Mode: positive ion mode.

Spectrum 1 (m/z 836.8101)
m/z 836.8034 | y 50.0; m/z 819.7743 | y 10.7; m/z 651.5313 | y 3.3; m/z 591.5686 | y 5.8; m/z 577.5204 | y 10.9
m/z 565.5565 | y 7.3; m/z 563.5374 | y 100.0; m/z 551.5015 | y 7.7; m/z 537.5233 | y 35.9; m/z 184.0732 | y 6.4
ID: TG O-50:1, C53H102O5, [M+NH4]+ (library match). Only the total of carbons and double bonds is known. Class: ether triacylglycerol. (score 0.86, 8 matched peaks). RT = 656 s.
Peaks: 836.8034 C53H106NO5+ (precursor) | 565.5565 C37H73O3+ | 537.5233 C35H69O3+

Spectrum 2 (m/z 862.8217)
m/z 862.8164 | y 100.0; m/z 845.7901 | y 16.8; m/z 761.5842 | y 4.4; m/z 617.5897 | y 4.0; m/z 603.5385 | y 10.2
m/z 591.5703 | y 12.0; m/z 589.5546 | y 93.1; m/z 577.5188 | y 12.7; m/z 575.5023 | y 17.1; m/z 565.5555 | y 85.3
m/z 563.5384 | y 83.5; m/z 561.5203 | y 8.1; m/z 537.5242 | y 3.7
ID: Tentative: TG O-52:2 (C55H104O5, [M+NH4]+). Sum composition; the individual chains are not resolved. Compound class: ether triacylglycerol. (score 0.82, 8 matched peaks). RT = 656 s.
Peaks: 862.8164 C55H108NO5+ (precursor) | 589.5546 C39H73O3+ | 565.5555 C37H73O3+ | 563.5384 C37H71O3+

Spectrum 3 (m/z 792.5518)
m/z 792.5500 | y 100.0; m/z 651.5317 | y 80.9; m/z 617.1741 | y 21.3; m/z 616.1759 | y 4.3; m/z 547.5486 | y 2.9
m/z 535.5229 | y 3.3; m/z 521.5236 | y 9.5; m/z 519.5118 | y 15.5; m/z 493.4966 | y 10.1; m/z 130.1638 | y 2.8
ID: phosphatidylethanolamine; PE 40:6; C45H78NO8P; [M+H]+. Sum composition; the individual chains are not resolved. RT = 656 s.
Peaks: 792.5500 C45H79NO8P+ (precursor) | 535.5229 C39H67+ | 493.4966 C33H65O2+

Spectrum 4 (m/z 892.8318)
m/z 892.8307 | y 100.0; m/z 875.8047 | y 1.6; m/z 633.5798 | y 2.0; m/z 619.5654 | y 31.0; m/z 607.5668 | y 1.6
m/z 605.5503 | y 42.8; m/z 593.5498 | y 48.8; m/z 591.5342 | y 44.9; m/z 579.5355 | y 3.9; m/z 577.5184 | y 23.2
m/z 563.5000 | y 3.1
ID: triacylglycerol; TG 53:1; C56H106O6; [M+NH4]+. Only the total of carbons and double bonds is known. RT = 653 s.
Peaks: 892.8307 C56H110NO6+ (precursor) | 633.5798 C41H77O4+ | 619.5654 C40H75O4+ | 605.5503 C39H73O4+ | 593.5498 C38H73O4+ | 591.5342 C38H71O4+ | 579.5355 C37H71O4+ | 577.5184 C37H69O4+

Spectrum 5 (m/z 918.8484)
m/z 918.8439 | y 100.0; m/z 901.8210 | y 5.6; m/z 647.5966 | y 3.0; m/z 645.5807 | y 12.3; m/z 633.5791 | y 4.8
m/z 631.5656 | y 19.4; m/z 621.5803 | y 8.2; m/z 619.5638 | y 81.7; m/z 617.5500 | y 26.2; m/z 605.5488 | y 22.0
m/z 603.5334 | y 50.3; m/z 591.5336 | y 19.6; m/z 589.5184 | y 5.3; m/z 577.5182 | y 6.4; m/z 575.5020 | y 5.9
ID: [M+NH4]+ of TG 55:2, C58H108O6 (rule-based lipid annotation). Only the total of carbons and double bonds is known. RT = 653 s.
Peaks: 918.8439 C58H112NO6+ (precursor) | 901.8210 C58H109O6+ (NH3 lost) | 645.5807 C42H77O4+ | 631.5656 C41H75O4+ | 621.5803 C40H77O4+ | 617.5500 C40H73O4+ | 605.5488 C39H73O4+ | 603.5334 C39H71O4+ | 591.5336 C38H71O4+ | 589.5184 C38H69O4+ | 577.5182 C37H69O4+ | 575.5020 C37H67O4+

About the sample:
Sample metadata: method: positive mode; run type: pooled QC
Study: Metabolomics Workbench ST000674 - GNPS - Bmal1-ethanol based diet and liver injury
